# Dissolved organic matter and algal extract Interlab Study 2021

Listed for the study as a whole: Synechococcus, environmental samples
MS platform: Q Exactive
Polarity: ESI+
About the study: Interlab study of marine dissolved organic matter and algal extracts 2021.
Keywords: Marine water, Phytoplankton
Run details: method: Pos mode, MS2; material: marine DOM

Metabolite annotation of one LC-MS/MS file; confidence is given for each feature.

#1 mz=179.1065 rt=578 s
179.107 (1000) C11H15O2+ (precursor); 164.084 (32); 162.100 (28); 161.133 (41); 161.096 (311) C11H13O+ loss of H2O; 152.116 (81); 151.112 (967) C10H15O+ loss of CO; 151.076 (47) C9H11O2+ loss of C2H4; 143.086 (60) C11H11+ loss of 2 H2O; 139.112 (31); 137.096 (97) C9H13O+ loss of C2H2O; 137.084 (58); 137.060 (49) C8H9O2+ loss of C3H6; 135.117 (33); 134.105 (67); 133.102 (750); 124.076 (83); 123.117 (103) C9H15+ loss of C2O2; 123.081 (68); 123.045 (41) C7H7O2+ loss of C4H8; 121.102 (50); 121.065 (39) C8H9O+ loss of C3H6O; 119.086 (176) C9H11+ loss of C2H4O2; 119.050 (28); 109.102 (110) C8H13+ loss of C3H2O2; 109.065 (106) C7H9O+ loss of C4H6O; 107.086 (136) C8H11+ loss of C3H4O2; 105.071 (226) C8H9+ loss of C3H6O2; 95.086 (97) C7H11+ loss of C4H4O2; 95.050 (60) C6H7O+ loss of C5H8O; 93.071 (132) C7H9+ loss of C4H6O2; 91.055 (141) C7H7+ loss of C4H8O2; 81.071 (141) C6H9+ loss of C5H6O2; 79.055 (45) C6H7+; 69.035 (34); 67.055 (72) C5H7+
-> The ion is C11H15O2+.

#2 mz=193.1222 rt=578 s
193.123 (96) C12H17O2+ (precursor); 175.148 (17); 175.112 (35); 165.128 (42) C11H17O+ loss of CO; 151.112 (16); 151.076 (15); 149.096 (49) C10H13O+ loss of C2H4O; 147.117 (88) C11H15+ loss of CH2O2; 147.081 (11); 137.060 (14); 135.117 (11); 133.102 (55); 133.065 (22); 123.081 (21); 121.102 (12); 120.053 (133); 119.086 (42) C9H11+ loss of C3H6O2; 119.050 (1000) C8H7O+ loss of C4H10O; 111.969 (10); 109.102 (12); 109.065 (48) C7H9O+ loss of C5H8O; 107.086 (19); 105.071 (47) C8H9+ loss of C4H8O2; 100.076 (74); 95.086 (18); 93.071 (19); 91.055 (43) C7H7+; 81.071 (22); 79.055 (15); 72.045 (39); 71.050 (15); 67.055 (11)
-> The ion is C12H17O2+.

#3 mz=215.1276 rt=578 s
215.128 (828) C11H19O4+ (precursor); 197.118 (62) C11H17O3+ loss of H2O; 187.112 (43); 179.107 (125) C11H15O2+ loss of 2 H2O; 173.097 (40); 169.123 (42) C10H17O2+ loss of CH2O2; 161.096 (231) C11H13O+ loss of 3 H2O; 152.116 (48); 151.938 (92); 151.112 (583) C10H15O+ loss of CH2O2 + H2O; 151.076 (94) C9H11O2+ loss of C2H8O2; 149.941 (63); 143.086 (65) C11H11+ loss of H8O4; 137.097 (87) C9H13O+ loss of C2H6O3; 134.105 (75); 133.102 (1000); 123.117 (65) C9H15+ loss of C2H4O4; 123.081 (114); 119.086 (102) C9H11+ loss of C2H8O4; 109.102 (343) C8H13+; 107.086 (152) C8H11+; 105.071 (128) C8H9+; 95.086 (107) C7H11+; 95.050 (52) C6H7O+; 93.071 (79) C7H9+; 91.055 (199) C7H7+; 85.102 (80) C6H13+; 85.066 (41) C5H9O+; 85.029 (45) C4H5O2+; 83.050 (46) C5H7O+; 81.071 (116) C6H9+; 71.087 (163) C5H11+; 69.071 (54) C5H9+; 67.055 (122) C5H7+; 57.071 (234) C4H9+; 55.019 (39)
-> The ion is C11H19O4+.

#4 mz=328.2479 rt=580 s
328.249 (310) C18H34NO4+ (precursor); 311.164 (24); 310.238 (112) C18H32NO3+ loss of H2O; 283.170 (26); 269.154 (26); 201.128 (23); 177.132 (31); 176.129 (482) C8H18NO3+; 159.121 (62); 158.118 (1000) C8H16NO2+; 145.102 (22); 141.091 (64); 140.107 (303) C8H14NO+; 137.097 (22); 135.117 (48) C10H15+; 135.081 (25); 133.102 (29); 123.081 (76); 121.102 (32); 119.086 (36); 109.102 (31); 109.066 (21); 107.086 (50) C8H11+; 105.071 (23); 99.081 (66); 98.097 (34); 98.061 (31); 97.066 (31); 95.086 (88); 93.071 (50); 83.086 (28); 83.050 (22); 81.071 (74); 79.055 (23); 69.071 (62); 67.055 (30)
-> Level 3: C18H33NO4 | [M+H]+ | CC(C)CC1NC(=O)CCCCCCCC(C)OC(=O)CC1O or isomer

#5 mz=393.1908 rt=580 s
393.190 (373) C21H29O7+ (precursor); 375.179 (322); 361.165 (331) C20H25O6+ loss of CH4O; 343.155 (320) C20H23O5+ loss of CH6O2; 333.170 (264) C19H25O5+ loss of C2H4O2; 315.160 (376) C19H23O4+ loss of C2H6O3; 301.144 (279) C18H21O4+ loss of C3H8O3; 283.134 (280) C18H19O3+; 255.139 (364) C17H19O2+; 241.123 (320) C16H17O2+; 227.143 (253); 227.108 (247) C15H15O2+; 213.128 (288) C15H17O+; 203.107 (248) C13H15O2+; 187.112 (246) C13H15O+; 173.096 (296) C12H13O+; 171.117 (291) C13H15+; 161.096 (273) C11H13O+; 157.101 (243) C12H13+; 145.102 (267); 135.081 (289); 133.102 (331); 123.081 (351); 121.102 (338); 119.086 (370) C9H11+; 113.060 (1000) C6H9O2+; 109.102 (341) C8H13+; 109.066 (308) C7H9O+; 107.086 (397) C8H11+; 105.071 (306) C8H9+; 95.086 (410) C7H11+; 95.050 (280) C6H7O+; 93.071 (367) C7H9+; 83.050 (257) C5H7O+; 81.071 (350) C6H9+; 69.071 (262) C5H9+
-> The ion is C21H29O7+.

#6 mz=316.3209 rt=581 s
316.322 (1000) C19H42NO2+ (precursor); 298.311 (36) C19H40NO+ loss of H2O; 271.169 (5); 267.159 (15); 265.144 (7); 256.264 (8) C16H34NO+ loss of C3H8O; 249.149 (16); 231.138 (6); 223.132 (6); 215.107 (6); 205.123 (8); 191.107 (7); 171.117 (6); 165.091 (6); 149.096 (6); 145.101 (6); 134.081 (6); 133.102 (6); 123.081 (5); 121.102 (7); 119.086 (7); 111.045 (7); 109.102 (6); 107.086 (5); 106.087 (227) C4H12NO2+; 102.092 (18) C5H12NO+; 95.086 (7); 93.071 (5); 88.077 (149) C4H10NO+; 85.102 (29) C6H13+; 81.071 (8); 74.061 (10) C3H8NO+; 71.087 (46) C5H11+; 70.066 (52) C4H8N+; 69.071 (7) C5H9+; 57.071 (64) C4H9+
-> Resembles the [M+H]+ spectrum of Lauryldiethanolamine (CCCCCCCCCCCCN(CCO)CCO, m/z 274.2741); the precursor differs by +C3H6. That gives C19H41NO2 ([M+H]+). The formula is firmer than the structure.

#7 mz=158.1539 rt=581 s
158.154 (1000) C9H20NO+ (precursor); 144.094 (13); 143.071 (7); 142.078 (16); 141.070 (8); 139.112 (11); 131.086 (60); 131.050 (20); 129.070 (14); 121.102 (11); 117.070 (21); 116.108 (13); 111.118 (9); 111.081 (11); 105.071 (8); 103.095 (24); 103.055 (13); 102.092 (489) C5H12NO+ loss of C4H8; 99.081 (8); 99.045 (9); 98.069 (6); 97.102 (26) C7H13+ loss of C2H7NO; 97.065 (23); 95.086 (25) C7H11+ loss of C2H9NO; 93.071 (10); 91.055 (22); 83.086 (6); 81.071 (25) C6H9+ loss of C3H11NO; 79.055 (13); 71.050 (9); 70.074 (10); 69.071 (72) C5H9+ loss of C4H11NO; 67.055 (12); 58.074 (7); 57.071 (139) C4H9+; 55.055 (20) C4H7+
-> Ion C9H20NO+, likely [M+H]+ of C9H19NO; structure open.

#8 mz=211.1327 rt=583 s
211.133 (334) C12H19O3+ (precursor); 193.123 (799) C12H17O2+ loss of H2O; 179.107 (849) C11H15O2+ loss of CH4O; 175.112 (149) C12H15O+ loss of 2 H2O; 165.164 (100); 165.128 (594) C11H17O+ loss of CH2O2; 161.097 (179) C11H13O+ loss of CH6O2; 151.112 (1000) C10H15O+ loss of C2H4O2; 151.076 (212) C9H11O2+ loss of C3H8O; 149.097 (156) C10H13O+ loss of C2H6O2; 147.117 (635) C11H15+ loss of CH2O2 + H2O; 137.097 (370) C9H13O+ loss of C3H6O2; 133.102 (663); 127.076 (252) C7H11O2+ loss of C5H8O; 123.117 (231) C9H15+ loss of C3H4O3; 123.081 (183); 121.102 (101); 119.086 (292) C9H11+ loss of C3H8O3; 109.102 (341) C8H13+; 109.066 (231) C7H9O+; 107.086 (221) C8H11+; 105.071 (286) C8H9+; 97.066 (178) C6H9O+; 95.086 (414) C7H11+; 95.050 (142) C6H7O+; 93.071 (164) C7H9+; 91.055 (162) C7H7+; 85.066 (139) C5H9O+; 83.086 (160) C6H11+; 83.050 (100) C5H7O+; 81.071 (394) C6H9+; 79.055 (124) C6H7+; 71.050 (104) C4H7O+; 69.071 (205) C5H9+; 67.055 (162) C5H7+; 57.071 (170) C4H9+
-> The ion is C12H19O3+.

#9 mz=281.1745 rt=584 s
281.175 (269) C16H25O4+ (precursor); 263.164 (192) C16H23O3+ loss of H2O; 249.149 (1000) C15H21O3+ loss of CH4O; 231.138 (106) C15H19O2+ loss of CH6O2; 221.153 (108); 221.116 (140); 207.138 (445) C13H19O2+ loss of C3H6O2; 203.144 (295) C14H19O+ loss of C2H6O3; 203.107 (129) C13H15O2+ loss of C3H10O2; 189.092 (122); 185.133 (104) C14H17+ loss of C2H8O4; 175.112 (114) C12H15O+; 165.091 (209) C10H13O2+; 161.096 (154) C11H13O+; 151.097 (697) C6H15O4+; 151.077 (124); 147.117 (124) C11H15+; 137.096 (145) C9H13O+; 137.060 (217) C8H9O2+; 133.101 (143); 133.086 (101); 123.081 (122); 121.102 (119); 119.086 (141) C9H11+; 109.102 (129) C8H13+; 109.065 (103) C7H9O+; 107.086 (161) C8H11+; 105.071 (98) C8H9+; 99.045 (102) C5H7O2+; 95.086 (150) C7H11+; 95.050 (102) C6H7O+; 89.061 (731); 81.071 (133) C6H9+; 71.087 (232) C5H11+; 69.071 (112) C5H9+; 57.071 (404) C4H9+
-> Ion C16H25O4+, likely [M+H]+ of C16H24O4; structure open.

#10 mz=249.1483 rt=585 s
249.149 (1000) C15H21O3+ (precursor); 231.139 (389) C15H19O2+ loss of H2O; 231.102 (218); 217.122 (227) C14H17O2+ loss of CH4O; 217.087 (191); 207.138 (309) C13H19O2+ loss of C2H2O; 203.144 (287) C14H19O+ loss of CH2O2; 203.107 (238) C13H15O2+ loss of C2H6O; 189.128 (414) C13H17O+ loss of C2H4O2; 189.091 (486) C12H13O2+ loss of C3H8O; 187.149 (193) C14H19+ loss of CH2O3; 175.112 (280) C12H15O+ loss of C3H6O2; 175.076 (227) C11H11O2+ loss of C4H10O; 171.117 (199) C13H15+ loss of C2H6O3; 161.133 (225) C12H17+ loss of C3H4O3; 161.097 (302) C11H13O+ loss of C4H8O2; 149.060 (408) C9H9O2+; 147.117 (319) C11H15+; 147.081 (240) C10H11O+; 145.102 (200); 137.060 (219) C8H9O2+; 135.044 (316) C8H7O2+; 133.102 (336); 123.081 (376); 123.045 (184) C7H7O2+; 121.102 (271); 121.065 (257) C8H9O+; 119.086 (332) C9H11+; 111.045 (232) C6H7O2+; 109.102 (185) C8H13+; 109.065 (231) C7H9O+; 107.086 (306) C8H11+; 105.071 (236) C8H9+; 95.086 (257) C7H11+; 93.071 (263) C7H9+; 81.071 (253) C6H9+
-> The ion is C15H21O3+.

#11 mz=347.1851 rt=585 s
347.187 (222) C20H27O5+ (precursor); 329.176 (112) C20H25O4+ loss of H2O; 287.165 (93) C18H23O3+ loss of C2H4O2; 287.129 (82) C17H19O4+ loss of C3H8O; 280.163 (91); 279.160 (202) C16H23O4+ loss of C4H4O; 274.144 (94); 269.154 (95) C18H21O2+ loss of C2H6O3; 265.143 (111); 248.137 (88); 247.133 (241) C15H19O3+; 229.124 (103) C15H17O2+; 219.138 (165) C14H19O2+; 201.128 (211) C14H17O+; 173.133 (91) C13H17+; 171.117 (84) C13H15+; 167.107 (122) C10H15O2+; 159.117 (91) C12H15+; 157.102 (81) C12H13+; 151.076 (146) C9H11O2+; 135.081 (80); 123.081 (122); 121.102 (105); 119.086 (112) C9H11+; 115.040 (149) C5H7O3+; 113.060 (1000) C6H9O2+; 111.045 (105) C6H7O2+; 109.102 (104) C8H13+; 109.065 (82) C7H9O+; 107.086 (125) C8H11+; 105.071 (84) C8H9+; 95.086 (126) C7H11+; 93.071 (93) C7H9+; 85.066 (121) C5H9O+; 81.071 (120) C6H9+; 69.035 (90) C4H5O+
-> The ion is C20H27O5+.

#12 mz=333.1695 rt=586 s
333.170 (990) C19H25O5+ (precursor); 315.160 (527) C19H23O4+ loss of H2O; 284.296 (895); 273.150 (591) C17H21O3+ loss of C2H4O2; 265.145 (866) C15H21O4+ loss of C4H4O; 255.139 (547) C17H19O2+ loss of C2H6O3; 251.201 (655); 241.123 (463) C16H17O2+ loss of C3H8O3; 227.144 (435) C16H19O+; 219.175 (528) C15H23O+; 213.128 (498) C15H17O+; 201.164 (633) C15H21+; 199.112 (441) C14H15O+; 185.133 (475) C14H17+; 171.117 (609) C13H15+; 159.117 (517) C12H15+; 157.102 (492) C12H13+; 149.097 (434) C10H13O+; 145.101 (474); 139.076 (513) C8H11O2+; 137.097 (461) C9H13O+; 135.117 (455) C10H15+; 133.102 (579); 123.081 (443); 122.082 (745); 121.102 (646); 119.086 (565) C9H11+; 109.102 (813) C8H13+; 109.066 (451) C7H9O+; 107.086 (660) C8H11+; 95.086 (1000) C7H11+; 95.050 (589) C6H7O+; 81.071 (888) C6H9+; 74.061 (440); 69.071 (463) C5H9+; 57.071 (507) C4H9+
-> Ion C19H25O5+, likely [M+H]+ of C19H24O5; structure open.

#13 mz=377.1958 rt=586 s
377.197 (1000) C21H29O6+ (precursor); 359.186 (627) C21H27O5+ loss of H2O; 345.170 (906) C20H25O5+ loss of CH4O; 327.159 (718); 317.176 (633) C19H25O4+ loss of C2H4O2; 302.187 (855); 299.165 (944) C19H23O3+ loss of C2H6O3; 293.183 (429); 285.150 (622) C18H21O3+ loss of C3H8O3; 281.154 (456) C19H21O2+ loss of C2H8O4; 271.170 (439) C18H23O2+; 257.154 (497) C17H21O2+; 243.139 (433) C16H19O2+; 225.129 (437) C16H17O+; 211.112 (436) C15H15O+; 209.131 (489); 173.097 (441) C12H13O+; 161.096 (475) C11H13O+; 159.117 (459) C12H15+; 151.076 (490) C9H11O2+; 145.102 (500); 137.060 (867) C8H9O2+; 135.081 (556); 133.102 (475); 123.081 (432); 121.102 (540); 119.086 (532) C9H11+; 109.102 (566) C8H13+; 109.065 (511) C7H9O+; 107.086 (625) C8H11+; 95.086 (629) C7H11+; 93.071 (540) C7H9+; 83.050 (442) C5H7O+; 81.071 (608) C6H9+; 69.071 (542) C5H9+; 57.071 (917) C4H9+
-> Ion C21H29O6+, likely [M+H]+ of C21H28O6; structure open.

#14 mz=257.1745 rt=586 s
226.180 (134); 226.152 (86); 225.149 (1000) C13H21O3+ loss of CH4O; 207.138 (212) C13H19O2+ loss of CH6O2; 197.154 (813) C12H21O2+ loss of C2H4O2; 193.123 (158) C12H17O2+ loss of C2H8O2; 193.086 (91); 189.128 (111) C13H17O+ loss of CH8O3; 179.143 (131) C12H19O+ loss of C2H6O3; 175.112 (118) C12H15O+ loss of C2H10O3; 165.128 (142) C11H17O+ loss of C3H8O3; 165.091 (112); 161.133 (314) C12H17+ loss of C2H8O4; 157.101 (76) C12H13+; 151.112 (90) C10H15O+; 147.117 (310) C11H15+; 137.097 (100) C9H13O+; 133.102 (135); 131.086 (78) C10H11+; 125.097 (205) C8H13O+; 123.117 (75) C9H15+; 123.081 (96); 121.102 (203); 119.086 (165) C9H11+; 109.102 (108) C8H13+; 107.086 (197) C8H11+; 105.071 (129) C8H9+; 97.066 (88) C6H9O+; 95.086 (222) C7H11+; 93.071 (104) C7H9+; 91.055 (80) C7H7+; 83.086 (102) C6H11+; 81.071 (207) C6H9+; 69.071 (100) C5H9+; 67.055 (95) C5H7+; 57.035 (184) C3H5O+
-> Ion C14H25O4+, likely [M+H]+ of C14H24O4; structure open.

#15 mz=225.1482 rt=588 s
225.149 (1000) C13H21O3+ (precursor); 207.138 (119) C13H19O2+ loss of H2O; 197.154 (498) C12H21O2+ loss of CO; 193.123 (693) C12H17O2+ loss of CH4O; 179.143 (121) C12H19O+ loss of CH2O2; 175.112 (256) C12H15O+ loss of CH6O2; 165.128 (498) C11H17O+ loss of C2H4O2; 165.091 (124) C10H13O2+ loss of C3H8O; 161.133 (258) C12H17+ loss of CH2O2 + H2O; 151.112 (313) C10H15O+ loss of C3H6O2; 151.076 (101) C9H11O2+ loss of C4H10O; 149.096 (104) C10H13O+ loss of C3H8O2; 147.117 (570) C11H15+ loss of C2H6O3; 133.102 (224); 125.097 (251) C8H13O+; 123.117 (101) C9H15+; 123.081 (116); 121.102 (271); 119.086 (238) C9H11+; 109.102 (129) C8H13+; 109.065 (108) C7H9O+; 107.086 (244) C8H11+; 105.071 (217) C8H9+; 100.113 (185); 97.066 (126) C6H9O+; 95.086 (248) C7H11+; 95.050 (97) C6H7O+; 93.071 (153) C7H9+; 91.055 (108) C7H7+; 85.066 (105) C5H9O+; 83.086 (121) C6H11+; 81.071 (261) C6H9+; 79.055 (111) C6H7+; 69.071 (102) C5H9+; 67.055 (135) C5H7+; 57.035 (250) C3H5O+
-> The ion is C13H21O3+.
Chance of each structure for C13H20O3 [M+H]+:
- Methyl jasmonate, CCC=CCC1C(=O)CCC1CC(=O)OC: 0.19
- other: 0.81

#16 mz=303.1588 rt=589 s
303.160 (1000) C18H23O4+ (precursor); 285.185 (237); 285.149 (420) C18H21O3+ loss of H2O; 257.154 (385) C17H21O2+ loss of CH2O2; 243.138 (444) C16H19O2+ loss of C2H4O2; 243.101 (207); 239.143 (193) C17H19O+ loss of CH2O2 + H2O; 229.123 (204) C15H17O2+ loss of C3H6O2; 225.129 (238); 212.238 (224); 201.128 (200) C14H17O+; 201.092 (194) C13H13O2+; 197.133 (369) C15H17+; 187.112 (188) C13H15O+; 183.117 (269) C14H15+; 173.097 (219) C12H13O+; 171.117 (190) C13H15+; 169.102 (214) C13H13+; 165.092 (202) C10H13O2+; 159.117 (202) C12H15+; 157.102 (256) C12H13+; 145.102 (271); 143.086 (305) C11H11+; 135.081 (255); 133.102 (254); 131.086 (190) C10H11+; 123.081 (191); 121.102 (192); 119.086 (313) C9H11+; 109.102 (198) C8H13+; 107.086 (268) C8H11+; 105.071 (329) C8H9+; 95.086 (264) C7H11+; 93.071 (263) C7H9+; 91.055 (609) C7H7+; 81.071 (255) C6H9+
-> The ion is C18H23O4+.

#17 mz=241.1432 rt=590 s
241.143 (91) C13H21O4+ (precursor); 223.169 (121); 209.118 (248) C12H17O3+ loss of CH4O; 205.123 (102) C13H17O2+ loss of 2 H2O; 195.138 (72) C12H19O2+ loss of CH2O2; 191.107 (241) C12H15O2+ loss of CH6O2; 183.102 (161) C10H15O3+ loss of C3H6O; 181.123 (139) C11H17O2+ loss of C2H4O2; 181.087 (90) C10H13O3+ loss of C3H8O; 164.116 (97); 163.112 (1000) C11H15O+ loss of C2H6O3; 159.117 (70) C12H15+ loss of CH6O4; 149.096 (142) C10H13O+ loss of C3H8O3; 145.102 (216); 143.071 (99) C7H11O3+ loss of C6H10O; 135.117 (444) C10H15+; 135.081 (98); 125.060 (582) C7H9O2+; 123.081 (295); 121.102 (444); 119.086 (105) C9H11+; 111.081 (98) C7H11O+; 111.045 (596) C6H7O2+; 109.102 (85) C8H13+; 109.065 (139) C7H9O+; 107.086 (155) C8H11+; 97.066 (130) C6H9O+; 95.086 (149) C7H11+; 93.071 (144) C7H9+; 85.066 (140) C5H9O+; 83.086 (74) C6H11+; 81.071 (170) C6H9+; 79.055 (123) C6H7+; 69.071 (148) C5H9+; 67.055 (162) C5H7+; 57.071 (70) C4H9+
-> The ion is C13H21O4+.

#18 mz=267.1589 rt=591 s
267.160 (628) C15H23O4+ (precursor); 249.186 (553); 249.149 (1000) C15H21O3+ loss of H2O; 235.133 (663) C14H19O3+ loss of CH4O; 231.139 (626) C15H19O2+ loss of 2 H2O; 221.154 (886) C14H21O2+ loss of CH2O2; 207.138 (543); 207.101 (479); 203.143 (400) C14H19O+ loss of CH2O2 + H2O; 189.128 (440) C13H17O+ loss of C2H6O3; 185.133 (384) C14H17+ loss of CH6O4; 175.112 (435) C12H15O+ loss of C3H8O3; 165.128 (350) C11H17O+; 165.091 (427) C10H13O2+; 161.133 (354) C12H17+; 151.112 (382) C10H15O+; 149.096 (346) C10H13O+; 147.117 (583) C11H15+; 147.081 (548) C10H11O+; 139.076 (564) C8H11O2+; 137.096 (360) C9H13O+; 133.102 (716); 123.081 (578); 121.102 (547); 119.086 (638) C9H11+; 111.045 (533) C6H7O2+; 109.102 (587) C8H13+; 109.066 (362) C7H9O+; 107.086 (642) C8H11+; 105.071 (465) C8H9+; 97.066 (390) C6H9O+; 95.086 (584) C7H11+; 93.071 (448) C7H9+; 83.086 (377) C6H11+; 81.071 (560) C6H9+; 69.071 (389) C5H9+
-> The ion is C15H23O4+.
